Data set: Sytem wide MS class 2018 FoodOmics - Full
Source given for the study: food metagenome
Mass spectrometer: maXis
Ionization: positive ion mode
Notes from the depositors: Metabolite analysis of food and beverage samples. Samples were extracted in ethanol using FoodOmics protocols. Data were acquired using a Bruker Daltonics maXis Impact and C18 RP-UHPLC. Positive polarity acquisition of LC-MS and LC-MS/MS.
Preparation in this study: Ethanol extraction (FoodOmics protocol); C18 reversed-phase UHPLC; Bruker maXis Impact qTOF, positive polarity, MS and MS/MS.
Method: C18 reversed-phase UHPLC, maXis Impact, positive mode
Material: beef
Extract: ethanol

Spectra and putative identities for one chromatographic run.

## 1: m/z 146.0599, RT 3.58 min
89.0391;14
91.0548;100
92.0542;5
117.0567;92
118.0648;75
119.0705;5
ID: Composition C9H8NO+; not identified further. (p = 1.00).
Peak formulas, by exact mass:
- m/z 89.0391 C7H5+ (C2H3NO lost)
- m/z 91.0548 C7H7+ (C2HNO lost)
- m/z 117.0567 C8H7N+•
- m/z 118.0648 C8H8N+ (CO lost)

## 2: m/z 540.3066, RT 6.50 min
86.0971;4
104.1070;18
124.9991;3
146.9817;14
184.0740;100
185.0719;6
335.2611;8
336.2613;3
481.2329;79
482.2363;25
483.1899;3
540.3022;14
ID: Composition C26H48NNaO7P+; not identified further. Likely class: Glycerophospholipids. (p = 0.99).
Peak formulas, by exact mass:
- m/z 86.0971 C5H12N+
- m/z 104.1070 C5H14NO+
- m/z 146.9817 C2H5NaO4P+
- m/z 481.2329 C23H39NaO7P+ (C3H9N lost)
- m/z 540.3022 C26H48NNaO7P+ (precursor)

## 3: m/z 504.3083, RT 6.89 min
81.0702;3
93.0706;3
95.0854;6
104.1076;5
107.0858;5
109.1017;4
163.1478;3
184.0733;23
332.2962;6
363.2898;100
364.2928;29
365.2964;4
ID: Composition C25H47NO7P+; not identified further. Likely class: Glycerophospholipids. (p = 1.00).
Peak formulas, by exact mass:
- m/z 95.0854 C7H11+
- m/z 104.1076 C5H14NO+
- m/z 107.0858 C8H11+
- m/z 332.2962 C22H38NO+ (C3H9O6P lost)
- m/z 363.2898 C23H39O3+ (C2H8NO4P lost)

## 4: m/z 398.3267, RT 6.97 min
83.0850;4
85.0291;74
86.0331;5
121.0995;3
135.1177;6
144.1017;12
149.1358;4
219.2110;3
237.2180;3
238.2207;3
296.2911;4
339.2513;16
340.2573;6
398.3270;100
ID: [M+H]+ of CAR 16:1, C23H43NO4 (rule-based lipid annotation).
Peak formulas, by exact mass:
- m/z 83.0850 C6H11+
- m/z 85.0291 C4H5O2+
- m/z 135.1177 C10H15+
- m/z 144.1017 C7H14NO2+
- m/z 398.3270 C23H44NO4+ (precursor)

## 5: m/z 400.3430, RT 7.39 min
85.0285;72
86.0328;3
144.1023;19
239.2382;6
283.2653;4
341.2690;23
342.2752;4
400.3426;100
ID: Composition C23H46NO4+; not identified further. Likely class: Fatty Acyls. (p = 1.00).
Peak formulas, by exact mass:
- m/z 85.0285 C4H5O2+
- m/z 144.1023 C7H14NO2+
- m/z 239.2382 C16H31O+ (C7H15NO3 lost)
- m/z 283.2653 C18H35O2+ (C5H11NO2 lost)
- m/z 341.2690 C20H37O4+ (C3H9N lost)
- m/z 400.3426 C23H46NO4+ (precursor)

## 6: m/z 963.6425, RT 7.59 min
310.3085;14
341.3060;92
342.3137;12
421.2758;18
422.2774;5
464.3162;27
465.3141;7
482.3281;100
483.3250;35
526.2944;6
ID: Composition C46H97N2O14P2+; not identified further. Likely class: Glycerophospholipids. (p = 0.95).
Peak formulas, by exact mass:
- m/z 341.3060 C21H41O3+

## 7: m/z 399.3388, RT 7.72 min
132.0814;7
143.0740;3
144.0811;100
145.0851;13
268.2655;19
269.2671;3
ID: Likely formula C26H42N2O ([M+H]+, ion C26H43N2O+). Likely class: Indoles and derivatives. (p = 0.98).
Peak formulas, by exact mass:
- m/z 132.0814 C9H10N+
- m/z 144.0811 C10H10N+
- m/z 268.2655 C17H34NO+ (C9H9N lost)

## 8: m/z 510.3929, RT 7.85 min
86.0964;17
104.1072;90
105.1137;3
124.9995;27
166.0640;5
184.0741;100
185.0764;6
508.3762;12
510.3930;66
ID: LPC O-18:0, C26H56NO6P, [M+H]+ (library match). Branching and the place of the chain on the backbone are not determined. Class: ether lysophosphatidylcholine.
Peak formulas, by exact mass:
- m/z 86.0964 C5H12N+
- m/z 104.1072 C5H14NO+
- m/z 124.9995 C2H6O4P+
- m/z 166.0640 C5H13NO3P+
- m/z 510.3930 C26H57NO6P+ (precursor)

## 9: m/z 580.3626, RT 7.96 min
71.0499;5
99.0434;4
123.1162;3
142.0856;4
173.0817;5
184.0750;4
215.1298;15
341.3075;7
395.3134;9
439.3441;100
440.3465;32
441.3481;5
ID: Composition C28H55NO9P+; not identified further. Likely class: Glycerophospholipids. (p = 0.98).
Peak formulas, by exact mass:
- m/z 71.0499 C4H7O+
- m/z 173.0817 C8H13O4+
- m/z 215.1298 C11H19O4+
- m/z 341.3075 C21H41O3+
- m/z 439.3441 C26H47O5+ (C2H8NO4P lost)

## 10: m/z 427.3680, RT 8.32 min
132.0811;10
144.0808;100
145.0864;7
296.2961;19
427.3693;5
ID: Likely formula C28H46N2O ([M+H]+, ion C28H47N2O+). Likely class: Indoles and derivatives. (p = 0.98).
Peak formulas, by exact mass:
- m/z 132.0811 C9H10N+
- m/z 144.0808 C10H10N+
- m/z 296.2961 C19H38NO+ (C9H9N lost)
- m/z 427.3693 C28H47N2O+ (precursor)

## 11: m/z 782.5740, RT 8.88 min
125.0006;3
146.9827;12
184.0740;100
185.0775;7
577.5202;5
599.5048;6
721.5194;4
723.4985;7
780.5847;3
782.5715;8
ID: Tentative: PC 34:1 (C42H82NO8P, [M+Na]+). Compound class: phosphatidylcholine.
Peak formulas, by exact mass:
- m/z 146.9827 C2H5NaO4P+
- m/z 782.5715 C42H82NNaO8P+ (precursor)

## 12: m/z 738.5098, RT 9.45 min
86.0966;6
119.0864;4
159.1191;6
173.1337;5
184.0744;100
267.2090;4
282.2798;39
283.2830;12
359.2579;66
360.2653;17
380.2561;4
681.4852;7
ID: Composition C41H73NO8P+; not identified further. Likely class: Glycerophospholipids. (p = 0.96).
Peak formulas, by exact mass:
- m/z 86.0966 C5H12N+
- m/z 119.0864 C9H11+
- m/z 173.1337 C13H17+
- m/z 267.2090 C13H32O3P+
- m/z 282.2798 C18H36NO+
- m/z 359.2579 C23H35O3+
- m/z 360.2653 C19H39NO3P+
- m/z 681.4852 C39H70O7P+ (C2H3NO lost)

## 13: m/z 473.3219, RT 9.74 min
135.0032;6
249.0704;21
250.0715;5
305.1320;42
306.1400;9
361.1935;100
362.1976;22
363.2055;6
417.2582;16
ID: Likely formula C29H45O3P ([M+H]+, ion C29H46O3P+). Likely class: Benzene and substituted derivatives. (p = 0.94).
Peak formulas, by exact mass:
- m/z 305.1320 C17H22O3P+ (C12H24 lost)
- m/z 361.1935 C21H30O3P+ (C8H16 lost)
- m/z 417.2582 C25H38O3P+ (C4H8 lost)
Candidates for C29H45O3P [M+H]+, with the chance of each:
- CC(C)(C)c1ccc(OP(C)(=O)Oc2ccc(C(C)(C)C)cc2C(C)(C)C)c(C(C)(C)C)c1, p=0.25
- bis(2,4-ditert-butylphenyl) methyl phosphite, COP(Oc1ccc(C(C)(C)C)cc1C(C)(C)C)Oc1ccc(C(C)(C)C)cc1C(C)(C)C, p=0.14
- Cc1cc(C(C)(C)C)c(OP(O)Oc2ccc(C(C)(C)C)cc2C(C)(C)C)c(C(C)(C)C)c1, p=0.11
- not listed, p=0.50

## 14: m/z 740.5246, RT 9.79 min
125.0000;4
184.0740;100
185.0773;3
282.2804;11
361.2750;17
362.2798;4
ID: Composition C41H75NO8P+; not identified further. Likely class: Glycerophospholipids. (p = 0.97).
Peak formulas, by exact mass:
- m/z 282.2804 C18H36NO+
- m/z 361.2750 C23H37O3+

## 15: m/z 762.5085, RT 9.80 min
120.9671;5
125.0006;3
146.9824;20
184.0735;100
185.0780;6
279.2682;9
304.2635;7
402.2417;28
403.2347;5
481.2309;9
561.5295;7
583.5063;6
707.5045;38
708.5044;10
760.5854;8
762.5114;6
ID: Composition C41H74NNaO8P+; not identified further. Likely class: Glycerophospholipids. Another ion of the same compound would help confirm this. (p = 0.92).
Peak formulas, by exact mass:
- m/z 146.9824 C2H5NaO4P+
- m/z 481.2309 C23H39NaO7P+
- m/z 762.5114 C41H74NNaO8P+ (precursor)

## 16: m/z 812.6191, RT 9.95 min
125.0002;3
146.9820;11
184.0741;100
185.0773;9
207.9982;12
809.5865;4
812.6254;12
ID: Likely formula C46H86NO8P ([M+H]+, ion C46H87NO8P+). Likely class: Glycerophospholipids. (p = 0.95)

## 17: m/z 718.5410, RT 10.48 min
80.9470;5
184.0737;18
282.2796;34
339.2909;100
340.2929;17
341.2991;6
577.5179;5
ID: Composition C39H77NO8P+; not identified further. Likely class: Glycerophospholipids. (p = 0.98).
Peak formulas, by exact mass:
- m/z 282.2796 C18H36NO+
- m/z 339.2909 C21H39O3+
- m/z 577.5179 C37H69O4+ (C2H8NO4P lost)
